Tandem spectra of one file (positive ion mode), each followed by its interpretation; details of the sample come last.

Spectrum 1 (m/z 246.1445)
69.071/30% "C5H9+ (loss of C5H11N3O4)";
70.066/18% "C4H8N+ (loss of C6H12N2O4)";
72.081/26% "C4H10N+ (loss of C6H10N2O4)";
84.081/49% "C5H10N+ (loss of C5H10N2O4)";
86.097/50% "C5H12N+ (loss of C5H8N2O4)";
87.056/65% "C3H7N2O+ (loss of C7H13NO3)";
110.024/21% "C5H4NO2+ (loss of C5H16N2O2)";
129.102/34% "C6H13N2O+ (loss of C4H7NO3)";
130.087/23%;
132.102/29% "C6H14NO2+ (loss of C4H6N2O2)";
141.102/75% "C7H13N2O+ (loss of C3H7NO3)";
147.113/41%;
166.086/100% "C9H12NO2+ (loss of CH8N2O2)";
183.112/17%;
187.108/73% "C8H15N2O3+ (loss of C2H5NO)";
200.140/26% "C9H18N3O2+ (loss of CH2O2)";
212.092/83%;
229.119/30% "C10H17N2O4+ (loss of NH3)"
Call: Level 3: related to the [M+H]+ ion of aspartylleucine, CC(C)CC(NC(=O)C(N)CC(=O)O)C(=O)O, with +HN -O (-0.9840 Da). Formula C10H19N3O4, [M+H]+. The formula is firmer than the structure. Retention time: 0.5 min.

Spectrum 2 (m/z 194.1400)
58.066/3%;
84.081/2%;
89.060/4%;
135.044/8%;
135.092/100% "C8H11N2+ (loss of CH5N3)";
136.095/3%;
151.123/1%;
177.114/2%;
194.140/21% "precursor"
Call: C9H16N5+; most likely C9H15N5 as [M+H]+. No structure assigned. Retention time: 0.5 min.

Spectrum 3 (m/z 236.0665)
70.066/5%;
72.082/5%;
84.081/5%;
86.097/6%;
114.103/4%;
120.081/19% "C8H10N+ (loss of C2N2O4)";
129.103/3%;
135.091/2%;
136.076/4%;
146.071/5% "C8H8N3+ (loss of C2H2O4)";
160.050/3%;
177.139/4%;
178.061/21% "C8H8N3O2+ (loss of C2H2O2)";
190.061/28% "C9H8N3O2+ (loss of CH2O2)";
190.098/6%;
218.056/100% "C10H8N3O3+ (loss of H2O)";
219.059/5%;
236.067/17% "precursor"
Call: C10H10N3O4+; most likely C10H9N3O4 as [M+H]+. No structure assigned. Retention time: 0.5 min.

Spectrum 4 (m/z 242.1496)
70.066/4%;
83.061/100% "C4H7N2+ (loss of C7H13NO3)";
84.045/27% "C4H6NO+ (loss of C7H14N2O2)";
84.081/11% "C5H10N+ (loss of C6H10N2O3)";
86.097/51% "C5H12N+ (loss of C6H8N2O3)";
100.076/4%;
112.037/30%;
129.066/9% "C5H9N2O2+ (loss of C6H11NO)";
129.102/13% "C6H13N2O+ (loss of C5H7NO2)";
132.102/23% "C6H14NO2+ (loss of C5H6N2O)";
141.102/6% "C7H13N2O+ (loss of C4H7NO2)";
153.052/25%;
196.144/27% "C10H18N3O+ (loss of CH2O2)";
197.128/20% "C10H17N2O2+ (loss of CH3NO)";
197.165/7%;
224.089/28%;
225.159/27%;
242.150/78% "precursor"
Call: The ion is C11H20N3O3+. Class: Carboxylic acids and derivatives. Retention time: 0.6 min.
Candidates, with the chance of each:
  Gln-Leu, CC(C)CC(NC(=O)C(N)CCC(N)=O)C(=O)O as [M+H-H2O]+ 0.08
  CC(C)CC1NC(=O)C(CCC(N)=O)NC1=O as [M+H]+ 0.06
  Gln-Ile, CCC(C)C(NC(=O)C(N)CCC(N)=O)C(=O)O as [M+H-H2O]+ 0.03
  other 0.83

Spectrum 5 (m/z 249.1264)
55.055/8% "C4H7+ (loss of C6H14N2O3S)";
56.050/16% "C3H6N+ (loss of C7H15NO3S)";
61.012/4%;
70.066/7% "C4H8N+ (loss of C6H13NO3S)";
72.081/100% "C4H10N+ (loss of C6H11NO3S)";
84.081/9% "C5H10N+ (loss of C5H11NO3S)";
86.097/7% "C5H12N+ (loss of C5H9NO3S)";
104.053/28% "C4H10NS+ (loss of C6H11NO3)";
110.072/5%;
120.081/4%;
133.032/4% "C5H9O2S+ (loss of C5H12N2O)";
136.076/3%;
150.058/25% "C5H12NO2S+ (loss of C5H9NO)";
197.071/3%;
201.122/3%;
231.075/3%;
232.007/3%;
249.126/9% "precursor"
Call: [M+H]+ of C10H20N2O3S; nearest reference CSCCC(NC(=O)C(N)C(C)C)C(=O)O, or a close isomer. Retention time: 0.6 min.

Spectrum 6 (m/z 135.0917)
55.935/3%;
56.050/2%;
66.971/1%;
69.902/1%;
72.938/3%;
79.055/2% "C6H7+ (loss of C2H4N2)";
86.097/3%;
90.948/2%;
91.055/42% "C7H7+ (loss of CH4N2)";
107.050/4%;
109.065/2%;
118.065/3% "C8H8N+ (loss of NH3)";
119.050/31%;
135.092/100% "precursor"
Call: The ion is C8H11N2+. Retention time: 0.6 min.

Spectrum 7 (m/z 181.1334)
60.014/1%;
61.886/1%;
69.993/1%;
74.934/1%;
80.035/1%;
84.081/3% "C5H10N+ (loss of C5H7NO)";
119.049/3%;
123.044/5%;
123.092/1% "C7H11N2+ (loss of C3H6O)";
134.096/2% "C9H12N+ (loss of CH5NO)";
135.091/2%;
136.076/13% "C8H10NO+ (loss of C2H7N)";
137.107/28% "C8H13N2+ (loss of C2H4O)";
139.982/2%;
147.044/3%;
165.055/6%;
176.980/2%;
181.134/100% "precursor"
Call: The ion is C10H17N2O+. Retention time: 0.6 min.

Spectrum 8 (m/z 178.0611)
58.066/8%;
70.066/3%;
84.081/3%;
91.055/9% "C7H7+ (loss of CHN3O2)";
93.045/36% "C5H5N2+ (loss of C3H3NO2)";
108.056/28% "C5H6N3+ (loss of C3H2O2)";
119.049/22%;
120.081/5%;
134.071/30% "C7H8N3+ (loss of CO2)";
136.075/3%;
137.060/11% "C6H7N3O+•";
146.081/4%;
150.055/4%;
150.066/10% "C7H8N3O+ (loss of CO)";
160.051/100% "C8H6N3O+ (loss of H2O)";
160.076/17%;
161.079/3%;
178.061/98% "precursor"
Call: The ion is C8H8N3O2+. Retention time: 0.6 min.

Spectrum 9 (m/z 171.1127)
56.966/6%;
70.066/4% "C4H8N+ (loss of C4H7NO2)";
72.045/4%;
72.082/21% "C4H10N+ (loss of C4H5NO2)";
75.056/4% "C2H7N2O+ (loss of C6H8O)";
84.081/18% "C5H10N+ (loss of C3H5NO2)";
86.097/100% "C5H12N+ (loss of C3H3NO2)";
89.072/6% "C3H9N2O+ (loss of C5H6O)";
112.076/3%;
125.961/4%;
126.055/5% "C6H8NO2+ (loss of C2H7N)";
126.091/6% "C7H12NO+ (loss of CH3NO)";
129.102/75% "C6H13N2O+ (loss of C2H2O)";
130.106/5%;
130.966/4%;
143.118/33% "C7H15N2O+ (loss of CO)";
148.977/14%;
171.113/4% "precursor"
Call: The ion is C8H15N2O2+. Retention time: 0.6 min.

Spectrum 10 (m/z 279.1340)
70.066/20% "C4H8N+ pyrrolinium (proline/pyrrolidine immonium)";
72.081/2% "C4H10N+";
84.081/7% "C5H10N+ (loss of C9H9NO4)";
86.097/4% "C5H12N+ (loss of C9H7NO4)";
91.055/3% "C7H7+ benzyl/tropylium";
104.053/2%;
114.056/4% "C5H8NO2+ (loss of C9H11NO2)";
116.071/97% "C5H10NO2+ (loss of C9H9NO2)";
117.074/3%;
119.049/6% "C8H7O+ (loss of C6H12N2O3)";
129.103/3%;
136.076/100% "C8H10NO+ tyrosine immonium";
137.079/3%;
137.161/2%;
147.044/3% "C9H7O2+ (loss of C5H12N2O2)";
147.113/2%;
215.139/4%;
279.133/17% "precursor"
Call: Neutral formula C14H18N2O4 ([M+H]+); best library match tyrosyl-proline, SMILES NC(Cc1ccc(O)cc1)C(=O)N1CCCC1C(=O)O. (Organic acids and derivatives > Carboxylic acids and derivatives). Retention time: 0.6 min.

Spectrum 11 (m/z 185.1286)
70.066/6% "C4H8N+ (loss of C5H9NO2)";
72.081/32% "C4H10N+ (loss of C5H7NO2)";
84.081/9% "C5H10N+ (loss of C4H7NO2)";
86.097/100% "C5H12N+ (loss of C4H5NO2)";
86.876/4%;
124.076/5% "C7H10NO+ (loss of C2H7NO)";
125.987/5%;
126.091/33% "C7H12NO+ (loss of C2H5NO)";
127.086/5% "C6H11N2O+ (loss of C3H6O)";
129.102/5% "C6H13N2O+ (loss of C3H4O)";
138.055/8%;
143.118/4% "C7H15N2O+ (loss of C2H2O)";
157.133/5% "C8H17N2O+ (loss of CO)"
Call: The ion is C9H17N2O2+. Retention time: 0.6 min.

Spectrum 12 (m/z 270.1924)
70.066/24% "C4H8N+";
72.082/15% "C4H10N+ (loss of C8H14N4O2)";
84.081/11% "C5H10N+ (loss of C7H14N4O2)";
97.077/13% "C5H9N2+ (loss of C7H15N3O2)";
98.061/9% "C5H8NO+ (loss of C7H16N4O)";
110.072/13% "C5H8N3+ (loss of C7H16N2O2)";
114.103/100% "C5H12N3+ (loss of C7H12N2O2)";
122.097/8% "C8H12N+ (loss of C4H12N4O2)";
157.108/11% "C6H13N4O+ (loss of C6H11NO)";
170.129/18% "C8H16N3O+ (loss of C4H8N2O)";
179.129/16% "C9H15N4+ (loss of C3H9NO2)";
183.149/25% "C10H19N2O+ (loss of C2H5N3O)";
211.144/42% "C11H19N2O2+ (loss of CH5N3)";
217.060/7%;
242.198/16% "C11H24N5O+ (loss of CO)";
252.182/7% "C12H22N5O+ (loss of H2O)";
253.166/7% "C12H21N4O2+ (loss of NH3)";
270.193/67% "precursor"
Call: C12H24N5O2+; most likely C12H23N5O2 as [M+H]+. No structure assigned. Retention time: 0.6 min.

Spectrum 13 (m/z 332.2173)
56.952/5%;
60.051/6%;
70.066/6% "C4H8N+";
72.081/13% "C4H10N+";
84.081/16% "C5H10N+";
86.097/100% "C5H12N+";
86.900/6%;
93.884/6%;
107.897/6%;
112.087/7% "C5H10N3+";
136.062/7%;
154.974/7%;
185.165/31% "C10H21N2O+ (loss of C5H9NO4)";
213.160/11% "C11H21N2O2+ (loss of C4H9NO3)";
215.140/12% "C10H19N2O3+ (loss of C5H11NO2)";
244.137/7%;
269.160/6%
Call: C15H30N3O5+; most likely C15H29N3O5 as [M+H]+. No structure assigned. Retention time: 0.7 min.

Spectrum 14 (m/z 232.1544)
56.050/1%;
60.082/7% "C3H10N+ (loss of C8H12O4)";
69.071/5% "C5H9+ (loss of C6H13NO4)";
72.082/2%;
74.061/12% "C3H8NO+ (loss of C8H14O3)";
85.029/55% "C4H5O2+ (loss of C7H17NO2)";
86.032/1%;
86.097/100% "C5H12N+ (loss of C6H10O4)";
87.100/8%;
98.061/1%;
118.087/2%;
132.102/3%;
144.102/1%;
173.081/9% "C8H13O4+ (loss of C3H9N)";
187.145/1%;
232.155/19% "precursor"
Call: Lipid: CAR 4:0 (C11H21NO4, [M+H]+). Retention time: 0.7 min.

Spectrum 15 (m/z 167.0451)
69.071/6%;
70.066/1%;
84.960/3%;
94.029/2%;
103.054/2%;
104.014/3%;
112.040/4% "C5H6NO2+ (loss of C2HNO)";
112.076/2%;
116.966/1%;
120.081/30%;
121.040/2%;
121.084/6%;
122.023/1%;
140.034/100% "C6H6NO3+ (loss of HCN)";
140.071/6%;
141.038/3%;
149.034/1%;
167.045/90% "precursor"
Call: C7H7N2O3+; most likely C7H6N2O3 as [M+H]+. No structure assigned. Class: Pyridines and derivatives. Retention time: 0.7 min.

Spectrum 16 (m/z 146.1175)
58.066/6% "C3H8N+ (loss of C4H8O2)";
72.081/100% "C4H10N+ (loss of C3H6O2)";
75.092/5%;
82.034/3%;
83.048/2%;
84.081/17% "C5H10N+ (loss of C2H6O2)";
86.097/85% "C5H12N+ (loss of C2H4O2)";
87.100/3%;
97.008/3%;
112.112/29%;
118.066/3%;
122.020/30%;
124.015/41%;
129.139/16%;
130.087/6% "C6H12NO2+ (loss of CH4)";
140.912/3%;
142.025/5%;
146.118/4% "precursor"
Call: The ion is C7H16NO2+. Class: Carboxylic acids and derivatives. Retention time: 0.8 min.

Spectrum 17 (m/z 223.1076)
55.055/6%;
83.050/6%;
87.045/7%;
101.060/21%;
120.081/100% "C8H10N+ (loss of C3H5NO3)";
121.084/4%;
123.092/23%;
137.108/7%;
146.063/10%;
163.123/6%;
166.086/47% "C9H12NO2+ (loss of C2H3NO)";
167.089/4%;
177.102/20% "C10H13N2O+ (loss of CH2O2)";
177.115/4%;
189.835/4%;
197.023/4%;
205.096/4%;
223.110/5% "precursor"
Call: Formula C11H14N2O3, ion [M+H]+. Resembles Glycyl-L-phenylalanine (NCC(=O)NC(Cc1ccccc1)C(=O)O) but not peak for peak; possibly an isomer. Retention time: 0.8 min.

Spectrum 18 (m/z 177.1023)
72.967/3%;
119.049/19% "C8H7O+ (loss of C2H6N2)";
120.081/100% "C8H10N+ (loss of C2H3NO)";
146.961/5%;
149.107/5% "C9H13N2+ (loss of CO)";
160.050/8%;
171.918/3%
Call: The ion is C10H13N2O+. Possibly formed in the source. Retention time: 0.8 min.

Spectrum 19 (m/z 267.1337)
56.050/9% "C3H6N+";
74.061/100% "C3H8NO+ (loss of C10H11NO3)";
86.097/7% "C5H12N+ (loss of C8H7NO4)";
101.972/4%;
109.933/4%;
120.081/38% "C8H10N+ phenylalanine immonium";
166.086/44% "C9H12NO2+ (loss of C4H7NO2)";
167.081/10%;
221.128/12% "C12H17N2O2+ (loss of CH2O2)";
267.134/20% "precursor"
Call: Level 2: H-Thr-Phe-OH | C13H18N2O4 | [M+H]+ | CC(O)C(N)C(=O)NC(Cc1ccccc1)C(=O)O. (Organic acids and derivatives > Carboxylic acids and derivatives). Retention time: 0.9 min.

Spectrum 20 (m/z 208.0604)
149.060/7% "C9H9O2+ (loss of CHNO2)";
149.108/13%;
162.055/100% "C9H8NO2+ (loss of CH2O2)";
185.929/4%;
195.164/5%;
203.938/6%;
208.060/11% "precursor"
Call: C10H10NO4+; most likely C10H9NO4 as [M+H]+. No structure assigned. Retention time: 1.4 min.

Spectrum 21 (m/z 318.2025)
72.081/25% "C4H10N+";
86.097/7% "C5H12N+";
87.056/8% "C3H7N2O+";
114.092/7% "C6H12NO+";
129.103/5% "C6H13N2O+ (loss of C8H15NO4)";
132.102/6% "C6H14NO2+ (loss of C8H14N2O3)";
159.113/100% "C7H15N2O2+ (loss of C7H13NO3)";
160.117/6%;
187.108/25% "C8H15N2O3+ (loss of C6H13NO2)"
Call: C14H28N3O5+; most likely C14H27N3O5 as [M+H]+. No structure assigned. Class: Carboxylic acids and derivatives. Retention time: 2.0 min.
Candidates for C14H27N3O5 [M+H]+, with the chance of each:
  Ser-Val-Leu, CC(C)CC(NC(=O)C(NC(=O)C(N)CO)C(C)C)C(=O)O 0.15
  Ser-Val-Ile, CCC(C)C(NC(=O)C(NC(=O)C(N)CO)C(C)C)C(=O)O 0.12
  other 0.73

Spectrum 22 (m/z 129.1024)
54.082/5%;
55.055/7% "C4H7+ (loss of C2H6N2O)";
57.071/5% "C4H9+ (loss of C2H4N2O)";
57.933/5%;
70.942/15%;
72.081/100% "C4H10N+ (loss of C2H3NO)";
84.045/21% "C4H6NO+ (loss of C2H7N)";
84.081/61% "C5H10N+ (loss of CH3NO)";
88.953/19%;
97.008/35%;
106.963/5%;
111.968/8%;
112.112/13%;
120.024/10%;
123.966/8%;
129.103/17% "precursor"
Call: The ion is C6H13N2O+. Retention time: 2.1 min.

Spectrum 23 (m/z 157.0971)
53.939/2%;
55.055/3%;
63.031/2%;
72.081/100% "C4H10N+ (loss of C3H3NO2)";
73.085/2%;
74.938/2%;
78.998/2%;
86.097/3%;
97.008/4%;
97.065/7% "C6H9O+ (loss of CH4N2O)";
106.992/5%;
110.072/2%;
116.144/2%;
125.002/14%;
129.102/40% "C6H13N2O+ (loss of CO)"
Call: The ion is C7H13N2O2+. Retention time: 2.1 min.

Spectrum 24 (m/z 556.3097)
70.066/58% "C4H8N+";
72.082/11% "C4H10N+";
86.097/11% "C5H12N+";
96.864/7%;
133.061/8% "C4H9N2O3+";
200.139/69% "C9H18N3O2+";
213.086/9%;
213.915/7%;
228.134/29% "C10H18N3O3+";
230.114/100% "C9H16N3O4+";
327.202/14% "C14H31O8+";
357.718/8%;
455.302/7%;
545.580/7%
Call: C24H42N7O8+; most likely C24H41N7O8 as [M+H]+. No structure assigned. Retention time: 2.2 min.
Candidates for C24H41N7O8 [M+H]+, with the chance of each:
  CCC(C)C(NC(=O)C(N)CC(N)=O)C(=O)NC(C(=O)N1CCCC1C(=O)NC(CC(N)=O)C(=O)O)C(C)C (in silico) 0.12
  CC(C)CC(NC(=O)C(N)CC(N)=O)C(=O)NC(C(=O)N1CCCC1C(=O)NC(CC(N)=O)C(=O)O)C(C)C (in silico) 0.03
  other 0.85

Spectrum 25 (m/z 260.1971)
84.081/100% "C5H10N+ (loss of C7H16N2O3)";
86.097/10% "C5H12N+ (loss of C7H14N2O3)";
120.081/7%;
129.102/27% "C6H13N2O+ (loss of C6H13NO2)";
130.087/10% "C6H12NO2+ (loss of C6H14N2O)";
130.106/6%;
147.113/17% "C6H15N2O2+ (loss of C6H11NO)";
194.152/5%;
243.170/13% "C12H23N2O3+ (loss of NH3)";
260.197/24% "precursor"
Call: H-Lys-Leu-OH, C12H25N3O3, [M+H]+, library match (level 2). SMILES CC(C)CC(NC(=O)C(N)CCCCN)C(=O)O Ambiguous: Lysyl-Isoleucine (CCC(C)C(NC(=O)C(N)CCCCN)C(=O)O) fits too. Retention time: 2.3 min.

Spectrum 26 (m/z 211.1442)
70.066/7% "C4H8N+ (loss of C7H11NO2)";
120.081/6% "C8H10N+ (loss of C3H9NO2)";
151.124/15% "C9H15N2+ (loss of C2H4O2)";
193.135/37% "C11H17N2O+ (loss of H2O)";
211.145/100% "precursor"
Call: C11H19N2O2+; most likely C11H18N2O2 as [M+H]+. No structure assigned. Retention time: 2.3 min.

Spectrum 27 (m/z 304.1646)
70.066/11% "C4H8N+";
72.082/100% "C4H10N+";
83.109/6%;
84.871/6%;
86.097/14% "C5H12N+";
87.945/6%;
140.819/7%;
144.082/8% "C10H10N+ (loss of C6H12N2O3)";
146.060/10% "C9H8NO+ (loss of C7H14N2O2)";
159.092/21% "C10H11N2+ (loss of C6H11NO3)";
188.071/79% "C11H10NO2+ (loss of C5H12N2O)";
205.098/46% "C11H13N2O2+ (loss of C5H9NO)";
260.010/7%;
287.138/12%;
304.166/11% "precursor"
Call: Formula C16H21N3O3, ion [M+H]+. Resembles Val-trp (CC(C)C(N)C(=O)NC(Cc1c[nH]c2ccccc12)C(=O)O) but not peak for peak; possibly an isomer. Retention time: 2.3 min.

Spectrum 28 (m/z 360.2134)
55.055/6% "C4H7+";
70.066/7% "C4H8N+";
72.082/100% "C4H10N+";
84.045/8% "C4H6NO+";
84.081/4%;
86.097/17% "C5H12N+";
102.055/15% "C4H8NO2+";
129.102/4% "C6H13N2O+";
132.102/12% "C6H14NO2+";
143.118/5% "C7H15N2O+";
174.087/17% "C6H12N3O3+ (loss of C10H18O3)";
183.113/5% "C9H15N2O2+ (loss of C7H15NO4)";
186.123/7% "C8H16N3O2+ (loss of C8H14O4)";
197.129/13% "C10H17N2O2+ (loss of C6H13NO4)";
201.123/58% "C9H17N2O3+ (loss of C7H13NO3)";
229.118/42% "C10H17N2O4+ (loss of C6H13NO2)";
243.134/26% "C11H19N2O4+ (loss of C5H11NO2)";
261.146/5%
Call: C16H30N3O6+; most likely C16H29N3O6 as [M+H]+. No structure assigned. Retention time: 2.4 min.

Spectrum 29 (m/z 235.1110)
61.011/7% "C2H5S+ (loss of C7H14N2O3)";
72.045/14% "C3H6NO+ (loss of C6H13NO2S)";
78.038/19% "C2H8NS+ (loss of C7H11NO3)";
84.082/10% "C5H10N+ (loss of C4H9NO3S)";
87.045/18% "C4H7O2+ (loss of C5H12N2OS)";
98.061/5% "C5H8NO+ (loss of C4H11NO2S)";
102.038/29% "C4H8NS+ (loss of C5H11NO3)";
114.037/11% "C5H8NS+ (loss of C4H11NO3)";
116.071/23% "C5H10NO2+ (loss of C4H9NOS)";
120.048/13% "C4H10NOS+ (loss of C5H9NO2)";
131.064/16% "C5H11N2S+ (loss of C4H8O3)";
132.048/15% "C5H10NOS+ (loss of C4H9NO2)";
140.071/15% "C7H10NO2+ (loss of C2H9NOS)";
149.074/82% "C5H13N2OS+ (loss of C4H6O2)";
158.081/100% "C7H12NO3+ (loss of C2H7NS)";
164.075/6% "C6H14NO2S+ (loss of C3H5NO)";
175.055/5% "C6H11N2O2S+ (loss of C3H8O)";
235.111/56% "precursor"
Call: C9H19N2O3S+; most likely C9H18N2O3S as [M+H]+. No structure assigned. Retention time: 2.4 min.
Candidates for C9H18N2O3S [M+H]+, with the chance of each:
  CC(O)CC(=O)NCCC(=O)NCCS (in silico) 0.13
  other 0.87

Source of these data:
Organism or sample type: Rattus norvegicus
MS platform: Q Exactive
Extract: methanol-water methanol-water (1:1)
Latitude and longitude as deposited: 42.06 N, 87.67 W
Time: time point 4
Treatment: control diet
Sleep: ad libitum
Strain: Sprague Dawley
Method: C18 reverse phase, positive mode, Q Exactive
Material: feces
Dataset: ONR Primary - Stool and Plasma
Repository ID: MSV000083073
